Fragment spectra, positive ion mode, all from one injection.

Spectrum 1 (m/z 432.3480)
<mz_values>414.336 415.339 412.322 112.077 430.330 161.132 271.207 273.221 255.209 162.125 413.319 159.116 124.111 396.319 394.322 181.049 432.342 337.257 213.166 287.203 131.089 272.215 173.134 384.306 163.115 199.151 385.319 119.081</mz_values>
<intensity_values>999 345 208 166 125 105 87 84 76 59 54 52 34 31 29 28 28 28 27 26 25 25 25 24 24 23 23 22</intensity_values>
<assignment>"C27H44NO2+" "" "" "" "" "C12H17+" "C19H27O+" "C19H29O+" "" "" "" "C12H15+" "" "" "" "" "" "" "" "" "" "" "" "" "" "" "" ""</assignment>
Call: C27H46NO3+; most likely C27H45NO3 as [M+H]+. No structure assigned. Confidence 0.94. Eluted at 4.0 min.
Possible structures for C27H45NO3 [M+H]+ (probability): CC1CNC2C(C)C3C(CC4C5CCC6CC(O)CCC6(C)C5CCC43C)OC2(O)C1 (11%); CC1CNC2(CC1O)OC1CC3C4CCC5CC(O)CCC5(C)C4CCC3(C)C1C2C (6%); Peimine, CC1CCC2N(C1)CC1C3CC4C(CC(O)C5CC(O)CCC54C)C3CCC1C2(C)O (4%); other (79%)

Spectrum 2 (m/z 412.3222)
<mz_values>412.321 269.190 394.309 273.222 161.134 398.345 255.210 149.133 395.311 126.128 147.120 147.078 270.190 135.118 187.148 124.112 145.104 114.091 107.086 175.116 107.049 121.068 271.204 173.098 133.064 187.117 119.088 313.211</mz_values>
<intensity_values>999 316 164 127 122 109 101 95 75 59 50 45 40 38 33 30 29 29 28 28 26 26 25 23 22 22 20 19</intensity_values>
<assignment>"C27H42NO2+ (precursor)" "C19H25O+" "C27H40NO+" "C19H29O+" "" "" "C19H27+" "C11H17+" "" "C8H16N+" "" "" "" "" "C14H19+" "C8H14N+" "" "C6H12NO+" "C8H11+" "" "C7H7O+" "" "" "" "C9H9O+" "" "" ""</assignment>
Call: Composition C27H42NO2+; not identified further. Class: Steroids and steroid derivatives. May be an in-source fragment. Confidence 1.00. Eluted at 4.5 min.

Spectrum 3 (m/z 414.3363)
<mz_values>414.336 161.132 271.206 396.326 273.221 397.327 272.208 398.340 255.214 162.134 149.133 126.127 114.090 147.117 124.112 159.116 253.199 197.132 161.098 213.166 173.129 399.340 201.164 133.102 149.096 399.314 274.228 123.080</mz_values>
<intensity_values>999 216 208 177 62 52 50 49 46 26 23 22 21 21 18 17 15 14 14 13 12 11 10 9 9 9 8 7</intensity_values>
<assignment>"C27H44NO2+ (precursor)" "C12H17+" "C19H27O+" "C27H42NO+" "C19H29O+" "" "" "" "" "" "C11H17+" "C8H16N+" "" "C11H15+" "C8H14N+" "C12H15+" "" "C15H17+" "" "" "" "" "C15H21+" "" "C10H13O+" "" "" ""</assignment>
Call: Composition C27H44NO2+; not identified further. Class: Steroids and steroid derivatives. May be an in-source fragment. Confidence 1.00. Eluted at 4.7 min.

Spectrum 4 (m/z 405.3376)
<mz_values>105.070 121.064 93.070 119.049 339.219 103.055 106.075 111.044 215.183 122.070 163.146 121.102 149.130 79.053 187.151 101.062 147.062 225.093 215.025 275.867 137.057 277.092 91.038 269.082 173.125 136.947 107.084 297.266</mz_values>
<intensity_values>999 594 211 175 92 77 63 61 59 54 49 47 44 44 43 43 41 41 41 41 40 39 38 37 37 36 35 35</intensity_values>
<assignment>"C8H9+" "C8H9O+" "C7H9+" "C8H7O+" "" "" "" "C6H7O2+" "" "" "" "" "" "" "" "" "" "" "" "" "" "" "" "" "" "" "" ""</assignment>
Call: Composition C26H45O3+; not identified further. Confidence 0.92. Eluted at 4.9 min.

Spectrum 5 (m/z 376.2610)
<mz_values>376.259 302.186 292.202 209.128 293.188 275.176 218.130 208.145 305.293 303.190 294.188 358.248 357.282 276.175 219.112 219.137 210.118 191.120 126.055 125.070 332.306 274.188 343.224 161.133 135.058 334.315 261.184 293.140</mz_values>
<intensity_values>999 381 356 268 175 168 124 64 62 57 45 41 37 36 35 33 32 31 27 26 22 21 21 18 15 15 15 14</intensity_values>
<assignment>"C21H34N3O3+ (precursor)" "C17H24N3O2+" "C16H26N3O2+" "C11H17N2O2+" "C16H25N2O3+" "C16H23N2O2+" "" "C11H18N3O+" "" "" "" "C21H32N3O2+" "" "C20H22N+" "C12H15N2O2+" "C14H19O2+" "" "" "C6H8NO2+" "" "" "" "" "C12H17+" "" "" "" ""</assignment>
Call: Composition C21H34N3O3+; not identified further. Confidence 0.94. Eluted at 5.3 min.

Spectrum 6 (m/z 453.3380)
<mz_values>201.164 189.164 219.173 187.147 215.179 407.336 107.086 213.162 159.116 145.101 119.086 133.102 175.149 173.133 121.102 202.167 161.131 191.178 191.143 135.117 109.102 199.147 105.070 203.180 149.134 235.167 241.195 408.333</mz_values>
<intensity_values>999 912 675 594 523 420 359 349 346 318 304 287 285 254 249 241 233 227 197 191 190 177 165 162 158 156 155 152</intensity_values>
<assignment>"C15H21+" "C14H21+" "" "C14H19+" "C16H23+" "" "C8H11+" "" "C12H15+" "C11H13+" "C9H11+" "C10H13+" "C13H19+" "C13H17+" "C9H13+" "" "" "" "C13H19O+" "C10H15+" "C8H13+" "" "C8H9+" "C15H23+" "" "" "C18H25+" ""</assignment>
Call: Composition C30H45O3+; not identified further. Class: Prenol lipids. Confidence 1.00. Eluted at 5.3 min.

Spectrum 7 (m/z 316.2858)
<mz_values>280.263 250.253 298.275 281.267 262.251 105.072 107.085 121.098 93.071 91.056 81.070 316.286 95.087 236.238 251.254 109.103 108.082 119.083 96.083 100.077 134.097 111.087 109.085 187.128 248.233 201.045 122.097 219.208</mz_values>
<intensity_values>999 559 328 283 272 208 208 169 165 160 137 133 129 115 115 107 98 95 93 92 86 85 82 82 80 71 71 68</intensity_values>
<assignment>"C18H34NO+" "C17H32N+" "C18H36NO2+" "" "" "" "C8H11+" "" "C7H9+" "" "C6H9+" "C18H38NO3+ (precursor)" "C7H11+" "C16H30N+" "" "" "" "" "" "" "C9H12N+" "" "" "" "" "" "C8H12N+" ""</assignment>
Call: Composition C18H38NO3+; not identified further. Confidence 0.98. Eluted at 5.5 min.

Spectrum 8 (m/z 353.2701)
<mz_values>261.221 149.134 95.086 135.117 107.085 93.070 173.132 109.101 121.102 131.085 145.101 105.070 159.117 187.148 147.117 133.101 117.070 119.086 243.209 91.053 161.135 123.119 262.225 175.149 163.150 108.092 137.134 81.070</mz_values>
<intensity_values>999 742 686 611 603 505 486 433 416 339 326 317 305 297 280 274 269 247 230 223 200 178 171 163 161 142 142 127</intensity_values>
<assignment>"C18H29O+" "" "C7H11+" "C10H15+" "C8H11+" "C7H9+" "C13H17+" "C8H13+" "C9H13+" "C10H11+" "C11H13+" "C8H9+" "C12H15+" "C14H19+" "C11H15+" "C10H13+" "C9H9+" "C9H11+" "" "" "" "" "" "C13H19+" "" "" "" "C6H9+"</assignment>
Call: [M+H]+ of MG 18:3, C21H36O4. Confidence 0.91. Eluted at 5.6 min.

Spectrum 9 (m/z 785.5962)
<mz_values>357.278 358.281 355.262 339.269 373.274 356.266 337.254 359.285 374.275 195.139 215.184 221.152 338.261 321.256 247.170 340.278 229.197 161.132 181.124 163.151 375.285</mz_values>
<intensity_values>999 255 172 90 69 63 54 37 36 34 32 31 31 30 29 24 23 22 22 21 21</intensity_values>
<assignment>"C24H37O2+" "" "C24H35O2+" "C24H35O+" "C24H37O3+" "" "C24H33O+" "" "" "" "" "" "" "" "" "" "" "" "" "" ""</assignment>
Call: Composition C48H81O8+; not identified further. Class: Steroids and steroid derivatives. Confidence 1.00. Eluted at 6.1 min.
Possible structures for C24H40O4 [2M+H]+ (probability): Deoxycholic acid, CC(CCC(=O)O)C1CCC2C3CCC4CC(O)CCC4(C)C3CC(O)C12C (30%); ChenoDeoxyCholic acid, CC(CCC(=O)O)C1CCC2C3C(O)CC4CC(O)CCC4(C)C3CCC12C (13%); Hyodeoxycholic acid, CC(CCC(=O)O)C1CCC2C3CC(O)C4CC(O)CCC4(C)C3CCC12C (5%); CC(CCC(=O)O)C1CCC2C3CCC4CC(O)CCC4(C)C3C(O)CC12C (4%); 1beta,3alpha-Dihydroxy-5beta-cholan-24-oic Acid, CC(CCC(=O)O)C1CCC2C3CCC4CC(O)CC(O)C4(C)C3CCC12C (3%); other (45%)

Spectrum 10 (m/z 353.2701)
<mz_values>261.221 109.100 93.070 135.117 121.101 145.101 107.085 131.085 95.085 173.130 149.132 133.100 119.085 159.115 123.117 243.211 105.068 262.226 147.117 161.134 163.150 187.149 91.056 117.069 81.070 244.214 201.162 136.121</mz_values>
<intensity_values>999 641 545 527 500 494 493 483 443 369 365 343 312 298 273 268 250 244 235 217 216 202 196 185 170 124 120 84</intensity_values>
<assignment>"C18H29O+" "" "C7H9+" "C10H15+" "C9H13+" "C11H13+" "C8H11+" "C10H11+" "C7H11+" "" "C11H17+" "" "C9H11+" "" "C9H15+" "C18H27+" "" "" "C11H15+" "" "" "C14H19+" "" "" "C6H9+" "" "" ""</assignment>
Call: C21H37O4+; most likely C21H36O4 as [M+H]+. No structure assigned. Class: Fatty Acyls. Confidence 0.97. Eluted at 6.5 min.

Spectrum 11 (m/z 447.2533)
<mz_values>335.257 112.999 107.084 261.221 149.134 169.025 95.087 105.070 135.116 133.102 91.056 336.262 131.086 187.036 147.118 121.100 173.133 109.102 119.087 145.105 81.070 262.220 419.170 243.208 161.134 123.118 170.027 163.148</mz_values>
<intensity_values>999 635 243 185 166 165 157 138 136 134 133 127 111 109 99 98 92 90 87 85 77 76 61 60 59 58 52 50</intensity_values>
<assignment>"C21H35O3+" "CH6O4P+" "" "C18H29O+" "" "" "" "C8H9+" "C10H15+" "C10H13+" "" "" "C10H11+" "C4H12O6P+" "C11H15+" "C9H13+" "C13H17+" "C8H13+" "" "" "C6H9+" "" "" "" "" "C9H15+" "" "C12H19+"</assignment>
Call: C22H40O7P+; most likely C22H39O7P as [M+H]+. No structure assigned. Class: Glycerophospholipids. Confidence 0.96. Eluted at 6.6 min.
Possible structures for C22H39O7P [M+H]+ (probability): CCC=CCC=CCC=CCCCCCCCC(=O)OCC(O)COP(=O)(O)OC (in silico) (11%); CCC=CCC=CCC=CCCCCCCCC(=O)OC(CO)COP(=O)(O)OC (in silico) (4%); other (85%)

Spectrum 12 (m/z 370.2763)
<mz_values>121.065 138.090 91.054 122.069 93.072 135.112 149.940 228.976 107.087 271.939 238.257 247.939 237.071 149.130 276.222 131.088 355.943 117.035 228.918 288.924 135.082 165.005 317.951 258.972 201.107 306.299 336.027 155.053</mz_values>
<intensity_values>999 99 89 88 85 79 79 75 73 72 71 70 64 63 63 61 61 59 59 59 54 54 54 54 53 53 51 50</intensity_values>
<assignment>"C8H9O+" "" "C7H7+" "" "" "" "" "" "" "" "" "" "" "" "" "" "" "" "" "" "" "" "" "" "" "" "" ""</assignment>
Call: Composition C24H36NO2+; not identified further. Confidence 0.98. Eluted at 8.0 min.

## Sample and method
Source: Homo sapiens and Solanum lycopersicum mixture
MS platform: maXis
This injection: serum percent: 0; material: mixture of human serum (NIST SRM 1950), human fecal extracts and tomato seedling extract; extract: 70/30 methanol/water, SPE Oasis HLB
Dataset: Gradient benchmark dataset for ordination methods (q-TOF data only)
